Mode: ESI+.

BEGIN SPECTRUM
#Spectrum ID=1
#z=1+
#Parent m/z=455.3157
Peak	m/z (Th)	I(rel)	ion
1	455.315	1.000	C29H43O4+ precursor
2	203.107	0.552	C13H15O2+
3	217.122	0.411	C14H17O2+
4	437.303	0.183
5	95.085	0.157	C7H11+
6	107.086	0.142	C8H11+
7	175.112	0.141	C12H15O+
8	109.101	0.133	C8H13+
9	121.101	0.126
10	135.117	0.112
11	119.085	0.110	C9H11+
12	247.133	0.098	C15H19O3+
13	229.122	0.093	C15H17O2+
14	93.070	0.087	C7H9+
15	147.117	0.085
16	81.070	0.083	C6H9+
17	215.179	0.076	C16H23+
18	123.117	0.076	C9H15+
19	145.101	0.072
20	161.133	0.072	C12H17+
21	159.117	0.071	C12H15+
22	133.101	0.071
END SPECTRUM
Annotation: Composition C29H43O4+; not identified further. Estimated probability 0.99. tR 287 s.

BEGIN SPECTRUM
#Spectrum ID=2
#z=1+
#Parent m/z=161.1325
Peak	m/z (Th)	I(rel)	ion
1	161.132	1.000	C12H17+ precursor
2	119.086	0.334	C9H11+ (loss of C3H6)
3	91.054	0.325	C7H7+ (loss of C5H10)
4	105.070	0.298	C8H9+ (loss of C4H8)
5	133.101	0.261
6	117.070	0.201	C9H9+ (loss of C3H8)
7	79.054	0.113	C6H7+ (loss of C6H10)
8	81.070	0.111	C6H9+ (loss of C6H8)
9	93.070	0.100	C7H9+ (loss of C5H8)
10	67.055	0.084	C5H7+ (loss of C7H10)
11	95.085	0.067	C7H11+ (loss of C5H6)
12	143.086	0.052
13	69.070	0.023	C5H9+ (loss of C7H8)
14	133.064	0.018
15	107.085	0.018	C8H11+ (loss of C4H6)
16	55.055	0.014	C4H7+
17	128.062	0.014
18	159.117	0.013
19	131.085	0.010
20	83.085	0.009
21	95.049	0.007
22	115.054	0.006
END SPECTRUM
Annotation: Composition C12H17+; not identified further. Estimated probability 0.99. tR 295 s.

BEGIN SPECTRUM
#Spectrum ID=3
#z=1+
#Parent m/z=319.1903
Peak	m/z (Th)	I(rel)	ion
1	209.132	1.000	C16H17+
2	161.060	0.469	C10H9O2+
3	287.164	0.432	C18H23O3+ (loss of CH4O)
4	319.190	0.239	C19H27O4+ precursor
5	125.096	0.238	C8H13O+
6	95.049	0.221	C6H7O+
7	165.091	0.198	C10H13O2+
8	107.085	0.188	C8H11+
9	97.101	0.169	C7H13+
10	203.128	0.169	C10H19O4+
11	135.080	0.147	C9H11O+
12	81.070	0.147	C6H9+
13	105.070	0.136	C8H9+
14	93.070	0.131	C7H9+
15	223.148	0.130	C17H19+ (loss of C2H8O4)
16	133.065	0.109	C9H9O+
17	67.055	0.107	C5H7+
18	95.086	0.102	C7H11+
19	109.101	0.101	C8H13+
20	205.122	0.096	C13H17O2+
21	83.086	0.093	C6H11+
22	159.081	0.092	C11H11O+
END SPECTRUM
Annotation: Composition C19H27O4+; not identified further. Estimated probability 0.97. tR 297 s.

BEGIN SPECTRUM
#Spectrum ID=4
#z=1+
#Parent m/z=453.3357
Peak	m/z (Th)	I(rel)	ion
1	191.179	1.000	C14H23+
2	95.085	0.515	C7H11+
3	135.117	0.475
4	453.338	0.453	C30H45O3+ precursor
5	121.101	0.412
6	119.086	0.405	C9H11+
7	109.101	0.390	C8H13+
8	107.086	0.377	C8H11+
9	189.164	0.377	C14H21+
10	159.117	0.312	C12H15+
11	171.117	0.293	C13H15+
12	197.132	0.291	C15H17+
13	203.179	0.290	C15H23+
14	81.070	0.287	C6H9+
15	147.117	0.281
16	145.101	0.269
17	105.070	0.259	C8H9+
18	157.101	0.255	C12H13+
19	133.101	0.254
20	93.070	0.246	C7H9+
21	183.117	0.236	C14H15+
22	173.132	0.236	C13H17+
END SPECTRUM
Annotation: Composition C30H45O3+; not identified further. Class: Prenol lipids. Estimated probability 1.00. tR 298 s.

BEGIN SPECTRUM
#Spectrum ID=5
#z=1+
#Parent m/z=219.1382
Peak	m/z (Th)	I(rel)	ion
1	219.138	1.000	C14H19O2+ precursor
2	131.085	0.319
3	173.133	0.307	C13H17+ (loss of CH2O2)
4	159.117	0.275	C12H15+ (loss of C2H4O2)
5	201.127	0.272	C14H17O+ (loss of H2O)
6	91.054	0.266	C7H7+
7	105.070	0.245	C8H9+
8	117.070	0.190	C9H9+
9	119.086	0.183	C9H11+
10	93.070	0.178	C7H9+
11	79.054	0.166	C6H7+
12	81.070	0.158	C6H9+
13	145.101	0.148
14	157.101	0.142	C12H13+ (loss of C2H6O2)
15	107.049	0.135	C7H7O+
16	67.055	0.128	C5H7+
17	183.117	0.125	C14H15+ (loss of 2 H2O)
18	121.065	0.090	C8H9O+ (loss of C6H10O)
19	95.086	0.090	C7H11+
20	107.086	0.090	C8H11+
21	191.143	0.076	C13H19O+ (loss of CO)
22	93.034	0.067	C6H5O+
END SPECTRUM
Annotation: Composition C14H19O2+; not identified further. Estimated probability 1.00. tR 288 s.

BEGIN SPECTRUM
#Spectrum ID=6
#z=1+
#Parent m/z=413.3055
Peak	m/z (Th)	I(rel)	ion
1	413.305	1.000	C27H41O3+ precursor
2	213.164	0.182	C16H21+
3	159.117	0.177	C12H15+
4	145.101	0.174
5	95.086	0.165	C7H11+
6	107.086	0.127	C8H11+
7	81.070	0.113	C6H9+
8	133.101	0.112
9	227.179	0.111	C17H23+
10	147.117	0.104
11	241.195	0.103	C18H25+
12	161.133	0.100	C12H17+
13	395.294	0.098	C27H39O2+ (loss of H2O)
14	93.070	0.095	C7H9+
15	119.086	0.093	C9H11+
16	105.070	0.093	C8H9+
17	109.101	0.092	C8H13+
18	171.117	0.092	C13H15+
19	121.101	0.090
20	255.211	0.090	C19H27+
21	199.148	0.086	C15H19+
22	173.133	0.078	C13H17+
END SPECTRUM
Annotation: Composition C27H41O3+; not identified further. Class: Steroids and steroid derivatives. Estimated probability 1.00. tR 302 s.

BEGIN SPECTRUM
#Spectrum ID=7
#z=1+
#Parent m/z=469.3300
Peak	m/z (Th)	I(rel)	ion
1	95.086	1.000	C7H11+
2	107.086	0.967	C8H11+
3	135.117	0.818
4	119.086	0.795	C9H11+
5	121.101	0.757
6	173.133	0.703	C13H17+
7	145.101	0.699
8	159.117	0.689	C12H15+
9	189.164	0.687	C14H21+
10	451.322	0.686	C30H43O3+ (loss of H2O)
11	109.101	0.683	C8H13+
12	147.117	0.657
13	133.101	0.652
14	185.132	0.618
15	187.148	0.618	C14H19+
16	161.133	0.582	C12H17+
17	171.117	0.554	C13H15+
18	81.070	0.504	C6H9+
19	201.164	0.495
20	191.180	0.473
21	93.070	0.466	C7H9+
22	199.148	0.464	C15H19+
END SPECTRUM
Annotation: Level 3: C30H44O4 | [M+H]+ | CC1(C(=O)O)CCC2(C)CCC3(C)C(=C2C1)CC(=O)C1C2(C)CCC(=O)C(C)(C)C2CCC13C or isomer. tR 298 s.

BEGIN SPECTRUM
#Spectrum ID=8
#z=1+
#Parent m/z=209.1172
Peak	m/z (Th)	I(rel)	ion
1	95.086	1.000	C7H11+
2	135.117	0.989
3	93.070	0.850	C7H9+
4	163.112	0.840	C11H15O+ (loss of CH2O2)
5	107.085	0.675	C8H11+
6	145.101	0.646
7	81.070	0.563	C6H9+
8	79.054	0.503	C6H7+
9	67.055	0.344	C5H7+
10	121.101	0.274
11	83.086	0.225
12	119.085	0.224	C9H11+ (loss of C3H6O3)
13	117.070	0.221	C9H9+ (loss of C3H8O3)
14	55.055	0.211	C4H7+
15	107.049	0.206	C7H7O+
16	95.049	0.200	C6H7O+
17	209.117	0.187	C12H17O3+ precursor
18	105.070	0.172	C8H9+
19	69.070	0.162	C5H9+
20	91.054	0.159	C7H7+
21	121.065	0.142	C8H9O+ (loss of C4H8O2)
22	99.044	0.102
END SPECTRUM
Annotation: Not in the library, but it fragments like Dihydroactinidiolide (CC1(C)CCCC2(C)OC(=O)C=C12) offset by +27.9949 = +CO. Formula C12H16O3, [M+H]+. Treat the relationship as a lead only. tR 293 s.

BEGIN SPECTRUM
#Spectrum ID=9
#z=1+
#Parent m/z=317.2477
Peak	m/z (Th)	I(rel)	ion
1	299.237	1.000	C21H31O+ (loss of H2O)
2	317.247	0.890	C21H33O2+ precursor
3	281.226	0.435	C21H29+ (loss of 2 H2O)
4	147.117	0.192
5	107.086	0.182	C8H11+
6	161.133	0.173	C12H17+
7	255.211	0.146	C19H27+ (loss of C2H6O2)
8	95.086	0.134	C7H11+
9	133.101	0.126
10	203.143	0.120
11	159.117	0.115	C12H15+
12	175.148	0.114	C13H19+
13	121.101	0.113
14	93.070	0.106	C7H9+
15	85.065	0.104	C5H9O+
16	109.101	0.103	C8H13+
17	81.070	0.100	C6H9+
18	135.117	0.097
19	145.101	0.096
20	149.133	0.092	C11H17+
21	191.143	0.092
22	173.133	0.090	C13H17+
END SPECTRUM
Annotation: Putatively pregnenolone (C21H32O2, [M+H]+): CC(=O)C1CCC2C3CC=C4CC(O)CCC4(C)C3CCC12C. Belongs to Steroids and steroid derivatives. tR 299 s.

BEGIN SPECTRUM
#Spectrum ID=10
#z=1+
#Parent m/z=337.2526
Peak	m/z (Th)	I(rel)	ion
1	209.132	1.000	C16H17+
2	337.253	0.573	C24H33O+ precursor
3	319.242	0.567	C24H31+ (loss of H2O)
4	227.143	0.467	C16H19O+
5	183.117	0.073	C14H15+
6	223.148	0.073	C17H19+
7	85.065	0.063	C5H9O+
8	199.148	0.060	C15H19+
9	293.226	0.059	C22H29+ (loss of C2H4O)
10	171.117	0.059	C13H15+
11	81.070	0.055	C6H9+
12	237.164	0.051	C18H21+
13	211.148	0.048	C16H19+
14	157.101	0.048	C12H13+
15	225.164	0.045	C17H21+
16	159.117	0.041	C12H15+
17	145.101	0.036
18	95.085	0.035
19	169.101	0.035
20	197.132	0.034
21	241.159	0.033
22	93.070	0.031
END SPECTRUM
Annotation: Composition C24H33O+; not identified further. Estimated probability 0.90. tR 297 s.

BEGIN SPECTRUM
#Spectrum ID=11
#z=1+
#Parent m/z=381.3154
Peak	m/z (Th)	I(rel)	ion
1	381.315	1.000	C27H41O+ precursor
2	109.101	0.254	C8H13+
3	145.101	0.226
4	159.117	0.209	C12H15+
5	363.304	0.160	C27H39+ (loss of H2O)
6	81.070	0.159	C6H9+
7	107.086	0.158	C8H11+
8	213.164	0.140	C16H21+
9	119.086	0.139	C9H11+
10	95.086	0.139	C7H11+
11	133.101	0.130
12	105.070	0.128	C8H9+
13	253.195	0.127	C19H25+
14	147.117	0.113
15	227.179	0.112	C17H23+
16	93.070	0.107	C7H9+
17	161.133	0.100	C12H17+
18	121.101	0.099
19	255.211	0.098	C19H27+
20	173.133	0.098	C13H17+
21	199.148	0.091	C15H19+
22	135.117	0.085
END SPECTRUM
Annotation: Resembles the [M+H-H2O]+ spectrum of 24-oxocholesterol (LMST01010133) (CC(C)C(=O)CCC(C)C1CCC2C3CC=C4CC(O)CCC4(C)C3CCC12C, m/z 383.3308); the precursor differs by -H2. That gives C27H41O+. tR 304 s.

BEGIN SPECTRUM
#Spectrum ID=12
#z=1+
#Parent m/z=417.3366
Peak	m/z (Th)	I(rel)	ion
1	399.326	1.000	C27H43O2+ (loss of H2O)
2	145.101	0.314
3	159.117	0.259	C12H15+
4	417.336	0.192	C27H45O3+ precursor
5	109.100	0.188
6	81.069	0.173
7	255.211	0.168	C19H27+
8	107.084	0.165
9	173.133	0.157	C13H17+
10	227.180	0.156	C17H23+
11	95.084	0.156
12	381.315	0.153	C27H41O+ (loss of 2 H2O)
13	213.164	0.153	C16H21+
14	147.117	0.148
15	199.148	0.138	C15H19+
16	119.084	0.138
17	133.101	0.124
18	253.195	0.123
19	161.133	0.113	C12H17+
20	171.117	0.107	C13H15+
21	135.117	0.105
22	105.068	0.103
END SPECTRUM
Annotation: Composition C27H45O3+; not identified further. Class: Steroids and steroid derivatives. Estimated probability 1.00. tR 303 s.

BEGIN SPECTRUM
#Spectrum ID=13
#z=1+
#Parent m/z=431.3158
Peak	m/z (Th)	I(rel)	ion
1	413.305	1.000	C27H41O3+ (loss of H2O)
2	145.101	0.156
3	159.117	0.137	C12H15+
4	95.086	0.135	C7H11+
5	107.086	0.112	C8H11+
6	147.117	0.106
7	227.180	0.104	C17H23+
8	213.164	0.099	C16H21+
9	81.070	0.098	C6H9+
10	431.319	0.097	C27H43O4+ precursor
11	255.211	0.093	C19H27+
12	199.148	0.092	C15H19+
13	119.086	0.083	C9H11+
14	253.196	0.081
15	241.196	0.076	C18H25+
16	395.295	0.076	C27H39O2+ (loss of 2 H2O)
17	135.117	0.074
18	109.101	0.072	C8H13+
19	121.101	0.072
20	161.133	0.069	C12H17+
21	173.132	0.069	C13H17+
22	285.185	0.069	C19H25O2+
END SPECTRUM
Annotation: Composition C27H43O4+; not identified further. Class: Steroids and steroid derivatives. Estimated probability 1.00. tR 303 s.

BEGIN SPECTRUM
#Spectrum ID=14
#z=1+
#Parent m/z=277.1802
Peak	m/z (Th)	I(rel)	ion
1	137.060	1.000	C8H9O2+
2	81.070	0.258	C6H9+
3	135.117	0.246
4	121.101	0.221
5	93.070	0.213	C7H9+
6	107.086	0.171	C8H11+
7	95.086	0.171	C7H11+
8	111.044	0.133	C6H7O2+
9	149.133	0.118	C11H17+
10	67.055	0.110	C5H7+
11	79.054	0.108	C6H7+
12	133.101	0.094
13	147.117	0.094
14	109.101	0.089	C8H13+
15	109.065	0.089	C7H9O+
16	277.181	0.087	C17H25O3+ precursor
17	119.086	0.073	C9H11+
18	231.174	0.069	C16H23O+ (loss of CH2O2)
19	69.070	0.066	C5H9+
20	161.096	0.058	C11H13O+
21	163.112	0.055	C11H15O+
22	83.086	0.055	C6H11+
END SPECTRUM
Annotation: Composition C17H25O3+; not identified further. Estimated probability 1.00. tR 303 s.

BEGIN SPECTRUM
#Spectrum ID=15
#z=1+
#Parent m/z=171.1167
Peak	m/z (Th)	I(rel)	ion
1	171.117	1.000	C13H15+ precursor
2	129.070	0.345	C10H9+ (loss of C3H6)
3	143.085	0.172	C11H11+ (loss of C2H4)
4	55.055	0.044	C4H7+
5	91.054	0.039	C7H7+ (loss of C6H8)
6	97.101	0.031
7	117.070	0.028	C9H9+ (loss of C4H6)
8	156.093	0.027
9	83.086	0.023	C6H11+ (loss of C7H4)
10	105.070	0.016	C8H9+ (loss of C5H6)
11	128.062	0.016
12	115.054	0.014	C9H7+ (loss of C4H8)
13	67.055	0.012
14	79.054	0.011
15	142.078	0.010
16	125.096	0.010
17	169.101	0.009
18	107.086	0.008
19	93.070	0.008
20	130.078	0.007
21	81.070	0.007
22	69.070	0.007
END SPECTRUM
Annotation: Composition C13H15+; not identified further. Estimated probability 0.99. tR 294 s.

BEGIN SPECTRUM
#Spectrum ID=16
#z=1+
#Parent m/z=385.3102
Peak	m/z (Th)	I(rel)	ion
1	385.310	1.000	C26H41O2+ precursor
2	95.086	0.268	C7H11+
3	145.101	0.265
4	159.117	0.240	C12H15+
5	107.086	0.237	C8H11+
6	81.070	0.214	C6H9+
7	135.117	0.205
8	147.117	0.195
9	161.133	0.194	C12H17+
10	129.091	0.191	C7H13O2+
11	253.195	0.187	C19H25+
12	213.164	0.179	C16H21+
13	121.101	0.174
14	367.299	0.171	C26H39O+ (loss of H2O)
15	227.179	0.167	C17H23+
16	109.101	0.162	C8H13+
17	133.101	0.159
18	215.180	0.152	C16H23+
19	93.070	0.146	C7H9+
20	349.289	0.143	C26H37+ (loss of 2 H2O)
21	201.164	0.138	C15H21+
22	149.133	0.135	C11H17+
END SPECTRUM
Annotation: Composition C26H41O2+; not identified further. Class: Steroids and steroid derivatives. Estimated probability 1.00. tR 290 s.

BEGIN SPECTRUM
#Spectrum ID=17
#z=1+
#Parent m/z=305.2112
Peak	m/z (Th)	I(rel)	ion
1	273.185	1.000	C18H25O2+ (loss of CH4O)
2	305.211	0.535	C19H29O3+ precursor
3	135.080	0.530	C9H11O+
4	83.049	0.346	C5H7O+
5	81.070	0.330	C6H9+
6	119.086	0.329	C9H11+
7	287.165	0.320
8	161.096	0.305	C11H13O+
9	133.101	0.297
10	93.070	0.291	C7H9+
11	107.086	0.278	C8H11+
12	145.101	0.270
13	57.034	0.263	C3H5O+
14	131.086	0.257
15	105.070	0.255	C8H9+
16	109.065	0.252	C7H9O+
17	95.086	0.232	C7H11+
18	67.055	0.230	C5H7+
19	95.049	0.227	C6H7O+
20	149.096	0.222	C10H13O+
21	91.054	0.218	C7H7+
22	147.080	0.217	C10H11O+
END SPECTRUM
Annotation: Composition C19H29O3+; not identified further. Estimated probability 1.00. tR 304 s.

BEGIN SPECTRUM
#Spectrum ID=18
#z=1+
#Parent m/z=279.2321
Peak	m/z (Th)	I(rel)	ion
1	81.070	1.000	C6H9+
2	95.086	0.903	C7H11+
3	279.232	0.707	C18H31O2+ precursor
4	67.055	0.664	C5H7+
5	109.101	0.495	C8H13+
6	123.117	0.285	C9H15+
7	121.101	0.228
8	93.070	0.227	C7H9+
9	261.221	0.219	C18H29O+ (loss of H2O)
10	107.086	0.209	C8H11+
11	135.117	0.192
12	69.070	0.190	C5H9+
13	105.070	0.180	C8H9+
14	79.054	0.169	C6H7+
15	131.086	0.159
16	119.086	0.153	C9H11+
17	91.054	0.148	C7H7+
18	137.133	0.145	C10H17+
19	83.086	0.140	C6H11+
20	173.132	0.136
21	123.081	0.135	C8H11O+
22	161.132	0.131	C12H17+
END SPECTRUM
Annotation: Composition C18H31O2+; not identified further. Estimated probability 1.00. tR 304 s.

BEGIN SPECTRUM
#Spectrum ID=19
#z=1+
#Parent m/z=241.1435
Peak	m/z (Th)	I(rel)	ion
1	227.128	1.000	C12H19O4+ (loss of CH2)
2	163.112	0.826	C11H15O+ (loss of C2H6O3)
3	135.117	0.534
4	145.101	0.500
5	95.086	0.324	C7H11+
6	93.070	0.250	C7H9+
7	171.116	0.240
8	185.132	0.218
9	81.070	0.198	C6H9+
10	121.101	0.185
11	119.086	0.155	C9H11+
12	157.101	0.150	C12H13+ (loss of CH8O4)
13	107.085	0.148	C8H11+
14	181.122	0.148	C11H17O2+ (loss of C2H4O2)
15	199.148	0.141
16	223.133	0.141	C13H19O3+ (loss of H2O)
17	67.055	0.131	C5H7+
18	131.085	0.120
19	143.086	0.120	C11H11+ (loss of C2H10O4)
20	159.116	0.117	C12H15+ (loss of CH6O4)
21	83.086	0.115	C6H11+
22	209.118	0.113	C12H17O3+ (loss of CH4O)
END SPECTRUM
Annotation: Likely formula C13H20O4 ([M+H]+, ion C13H21O4+). Estimated probability 0.95. tR 292 s.

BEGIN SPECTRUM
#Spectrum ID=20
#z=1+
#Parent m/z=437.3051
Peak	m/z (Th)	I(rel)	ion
1	437.304	1.000	C29H41O3+ precursor
2	95.086	0.516	C7H11+
3	107.086	0.179	C8H11+
4	159.117	0.153	C12H15+
5	171.117	0.151	C13H15+
6	185.132	0.149	C14H17+
7	121.101	0.147
8	119.086	0.147	C9H11+
9	161.133	0.133	C12H17+
10	173.132	0.133	C13H17+
11	147.117	0.124
12	145.101	0.117
13	157.101	0.114	C12H13+
14	199.149	0.107	C15H19+
15	419.292	0.099
16	187.148	0.097	C14H19+
17	81.070	0.096	C6H9+
18	213.164	0.096
19	109.101	0.091	C8H13+
20	133.101	0.085
21	105.070	0.084	C8H9+
22	93.070	0.082	C7H9+
END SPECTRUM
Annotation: Level 3: related to the [M+H-H2O]+ ion of enoxolone, CC1(C(=O)O)CCC2(C)CCC3(C)C(=CC(=O)C4C5(C)CCC(O)C(C)(C)C5CCC43C)C2C1, with -CH4 (-16.0313 Da). That gives C29H41O3+. Treat the relationship as a lead only. tR 300 s.

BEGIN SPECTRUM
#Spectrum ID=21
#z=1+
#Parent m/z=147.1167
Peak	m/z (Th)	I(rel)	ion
1	147.117	1.000
2	105.070	0.715	C8H9+ (loss of C3H6)
3	119.086	0.569	C9H11+ (loss of C2H4)
4	91.054	0.531	C7H7+ (loss of C4H8)
5	67.055	0.130	C5H7+ (loss of C6H8)
6	79.054	0.119	C6H7+ (loss of C5H8)
7	81.070	0.116	C6H9+ (loss of C5H6)
8	93.070	0.081	C7H9+ (loss of C4H6)
9	69.070	0.079	C5H9+ (loss of C6H6)
10	124.015	0.058
11	123.964	0.032
12	55.055	0.028
13	129.070	0.026
14	145.101	0.023
15	117.070	0.020
16	119.049	0.014
17	142.025	0.010
18	95.049	0.010
19	103.054	0.009
20	64.928	0.008
END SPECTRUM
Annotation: Composition C11H15+; not identified further. Estimated probability 1.00. tR 295 s.

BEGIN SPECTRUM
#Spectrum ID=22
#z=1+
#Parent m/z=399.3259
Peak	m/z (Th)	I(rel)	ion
1	399.326	1.000	C27H43O2+ precursor
2	381.316	0.318	C27H41O+ (loss of H2O)
3	145.101	0.307
4	159.117	0.273	C12H15+
5	109.101	0.263	C8H13+
6	107.086	0.220	C8H11+
7	81.070	0.202	C6H9+
8	213.164	0.193	C16H21+
9	95.086	0.187	C7H11+
10	227.180	0.165	C17H23+
11	255.211	0.162	C19H27+
12	119.086	0.155	C9H11+
13	133.101	0.152
14	147.117	0.150
15	173.133	0.144	C13H17+
16	105.070	0.136	C8H9+
17	93.070	0.133	C7H9+
18	253.195	0.130	C19H25+
19	199.148	0.127	C15H19+
20	161.132	0.126	C12H17+
21	121.101	0.116
22	135.117	0.115
END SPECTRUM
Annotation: Composition C27H43O2+; not identified further. Estimated probability 1.00. tR 304 s.

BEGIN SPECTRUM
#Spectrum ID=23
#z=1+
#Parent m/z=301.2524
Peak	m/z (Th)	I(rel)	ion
1	301.253	1.000	C21H33O+ precursor
2	283.242	0.940	C21H31+ (loss of H2O)
3	189.164	0.397	C14H21+
4	175.148	0.290	C13H19+
5	107.086	0.275	C8H11+
6	95.086	0.210	C7H11+
7	187.148	0.200	C14H19+
8	147.117	0.190
9	133.101	0.189
10	81.070	0.189	C6H9+
11	109.101	0.181	C8H13+
12	121.101	0.162
13	93.070	0.161	C7H9+
14	119.086	0.161	C9H11+
15	173.133	0.156	C13H17+
16	161.132	0.150	C12H17+
17	199.148	0.141	C15H19+
18	145.101	0.126
19	105.070	0.121	C8H9+
20	201.164	0.114	C15H21+
21	159.117	0.111	C12H15+
22	135.117	0.108
END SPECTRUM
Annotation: Composition C21H33O+; not identified further. Class: Steroids and steroid derivatives. Estimated probability 1.00. tR 294 s.

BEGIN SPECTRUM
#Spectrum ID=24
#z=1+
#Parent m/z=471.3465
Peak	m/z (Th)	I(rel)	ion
1	471.345	1.000	C30H47O4+ precursor
2	453.337	0.923	C30H45O3+ (loss of H2O)
3	191.179	0.882	C14H23+
4	95.086	0.856	C7H11+
5	121.101	0.640
6	135.117	0.624
7	107.086	0.587	C8H11+
8	109.101	0.558	C8H13+
9	119.086	0.530	C9H11+
10	133.101	0.520
11	189.164	0.468	C14H21+
12	201.127	0.427	C14H17O+
13	159.117	0.425	C12H15+
14	161.132	0.410	C12H17+
15	147.117	0.395
16	105.070	0.361	C8H9+
17	173.132	0.355	C13H17+
18	81.070	0.328	C6H9+
19	249.148	0.325	C15H21O3+
20	93.070	0.325	C7H9+
21	123.117	0.322	C9H15+
22	145.101	0.322
END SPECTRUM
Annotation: Likely formula C30H46O4 ([M+H]+, ion C30H47O4+). Class: Prenol lipids. Estimated probability 0.91. tR 297 s.

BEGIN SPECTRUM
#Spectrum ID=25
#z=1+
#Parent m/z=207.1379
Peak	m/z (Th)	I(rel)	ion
1	93.070	1.000	C7H9+
2	147.117	0.983
3	171.117	0.313	C13H15+ (loss of 2 H2O)
4	79.054	0.310	C6H7+
5	207.138	0.296	C13H19O2+ precursor
6	91.054	0.276	C7H7+
7	105.070	0.226	C8H9+
8	189.127	0.214	C13H17O+ (loss of H2O)
9	67.055	0.160	C5H7+
10	81.070	0.146	C6H9+
11	119.085	0.137	C9H11+ (loss of C4H8O2)
12	161.132	0.130	C12H17+ (loss of CH2O2)
13	107.085	0.125	C8H11+
14	145.101	0.110
15	129.070	0.092	C10H9+ (loss of C3H10O2)
16	133.101	0.083
17	95.049	0.069	C6H7O+
18	143.086	0.059	C11H11+ (loss of C2H8O2)
19	161.096	0.054	C11H13O+ (loss of C2H6O)
20	95.085	0.052	C7H11+
21	69.070	0.047	C5H9+
22	109.065	0.038
END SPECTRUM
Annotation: Composition C13H19O2+; not identified further. Estimated probability 1.00. tR 293 s.

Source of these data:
Source given for the study: environmental samples
Instrument: Q Exactive
Study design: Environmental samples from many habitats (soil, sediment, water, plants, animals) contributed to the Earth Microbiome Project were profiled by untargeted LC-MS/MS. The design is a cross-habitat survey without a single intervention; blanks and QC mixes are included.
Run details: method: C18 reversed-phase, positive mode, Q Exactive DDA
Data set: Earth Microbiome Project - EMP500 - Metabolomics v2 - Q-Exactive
